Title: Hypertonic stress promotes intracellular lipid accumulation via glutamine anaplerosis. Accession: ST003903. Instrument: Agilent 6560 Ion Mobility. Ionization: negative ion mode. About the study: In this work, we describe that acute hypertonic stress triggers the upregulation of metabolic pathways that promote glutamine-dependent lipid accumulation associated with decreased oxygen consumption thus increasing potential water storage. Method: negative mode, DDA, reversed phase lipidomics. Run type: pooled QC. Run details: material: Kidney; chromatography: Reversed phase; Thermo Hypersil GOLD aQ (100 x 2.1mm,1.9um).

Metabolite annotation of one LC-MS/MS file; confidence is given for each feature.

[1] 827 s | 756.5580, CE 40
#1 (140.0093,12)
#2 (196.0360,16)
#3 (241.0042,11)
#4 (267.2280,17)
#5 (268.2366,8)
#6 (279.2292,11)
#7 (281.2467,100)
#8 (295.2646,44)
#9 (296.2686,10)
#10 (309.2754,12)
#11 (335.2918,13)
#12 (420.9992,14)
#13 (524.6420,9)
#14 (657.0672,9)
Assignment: [M-H]- of PE 18:1_19:1, C42H80NO8P (rule-based lipid annotation). Double-bond positions are not determined.
Annotated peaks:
  281.2467 C18H33O2-

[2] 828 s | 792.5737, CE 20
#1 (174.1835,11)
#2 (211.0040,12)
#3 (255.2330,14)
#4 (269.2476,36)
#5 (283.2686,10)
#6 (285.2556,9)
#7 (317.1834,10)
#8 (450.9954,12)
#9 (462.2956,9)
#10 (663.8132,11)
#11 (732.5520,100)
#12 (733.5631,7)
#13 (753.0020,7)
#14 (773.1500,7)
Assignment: [M+HCOO]- of PC 16:0_17:0, C41H82NO8P (rule-based lipid annotation).
Annotated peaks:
  255.2330 C16H31O2-
  269.2476 C17H33O2-
  732.5520 C40H79NO8P- (C2H4O2 lost)

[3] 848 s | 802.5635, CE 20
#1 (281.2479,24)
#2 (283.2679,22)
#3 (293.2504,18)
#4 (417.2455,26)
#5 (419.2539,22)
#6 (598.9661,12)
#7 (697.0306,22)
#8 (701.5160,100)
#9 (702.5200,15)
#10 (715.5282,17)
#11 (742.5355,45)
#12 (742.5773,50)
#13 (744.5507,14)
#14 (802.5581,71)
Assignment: PC 34:2, C42H80NO8P, [M+HCOO]-; phosphatidylcholine by its class-specific fragments. Sum composition; the individual chains are not resolved.
Annotated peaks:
  281.2479 C18H33O2-
  742.5355 C41H77NO8P- (C2H4O2 lost)
  744.5507 C41H79NO8P- (C2H2O2 lost)
  802.5581 C43H81NO10P- precursor

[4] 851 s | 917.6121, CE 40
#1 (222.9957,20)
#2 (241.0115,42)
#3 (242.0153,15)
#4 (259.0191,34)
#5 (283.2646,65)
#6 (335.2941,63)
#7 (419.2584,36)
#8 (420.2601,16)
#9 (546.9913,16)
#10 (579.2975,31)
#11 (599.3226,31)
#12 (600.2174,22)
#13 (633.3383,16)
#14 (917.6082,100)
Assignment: Head-group and chain ions give phosphatidylinositol: PI 18:0_22:2, C49H91O13P, [M-H]-.
Annotated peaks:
  241.0115 C6H10O8P-
  335.2941 C22H39O2-
  419.2584 C28H35O3-
  633.3383 C31H54O11P-
  917.6082 C49H90O13P- precursor

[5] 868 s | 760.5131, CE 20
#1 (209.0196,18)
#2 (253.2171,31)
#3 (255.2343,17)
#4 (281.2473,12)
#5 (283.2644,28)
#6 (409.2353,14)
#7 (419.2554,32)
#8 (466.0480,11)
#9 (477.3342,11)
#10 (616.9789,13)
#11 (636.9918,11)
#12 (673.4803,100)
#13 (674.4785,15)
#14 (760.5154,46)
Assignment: Level 3: PS 16:1_18:0 | C40H76NO10P | [M-H]-. Double-bond positions are not determined.
Annotated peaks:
  253.2171 C16H29O2-
  281.2473 C18H33O2-
  283.2644 C18H35O2-
  409.2353 C19H38O7P-
  419.2554 C21H40O6P-
  477.3342 C25H50O6P-
  673.4803 C37H70O8P- (C3H5NO2 lost)
  760.5154 C40H75NO10P- precursor

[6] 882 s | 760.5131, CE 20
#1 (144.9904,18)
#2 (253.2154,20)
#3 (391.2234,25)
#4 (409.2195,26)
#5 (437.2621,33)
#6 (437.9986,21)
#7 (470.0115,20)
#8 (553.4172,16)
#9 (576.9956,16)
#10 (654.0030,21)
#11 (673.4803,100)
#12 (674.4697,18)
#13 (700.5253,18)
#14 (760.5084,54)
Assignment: PS 34:1, C40H76NO10P, [M-H]-; phosphatidylserine by its class-specific fragments. Only the total of carbons and double bonds is known.
Annotated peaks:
  144.9904 CH6O6P-
  391.2234 C19H36O6P-
  673.4803 C37H70O8P- (C3H5NO2 lost)
  760.5084 C40H75NO10P- precursor

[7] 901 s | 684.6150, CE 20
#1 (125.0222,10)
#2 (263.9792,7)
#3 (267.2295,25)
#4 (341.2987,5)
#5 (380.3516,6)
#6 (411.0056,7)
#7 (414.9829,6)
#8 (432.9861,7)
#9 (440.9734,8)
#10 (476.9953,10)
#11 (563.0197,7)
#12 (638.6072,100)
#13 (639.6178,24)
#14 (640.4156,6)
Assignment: The ion is C41H82NO6-. Class: Sphingolipids.
Annotated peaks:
  380.3516 C24H46NO2-
  638.6072 C40H80NO4- (CH2O2 lost)
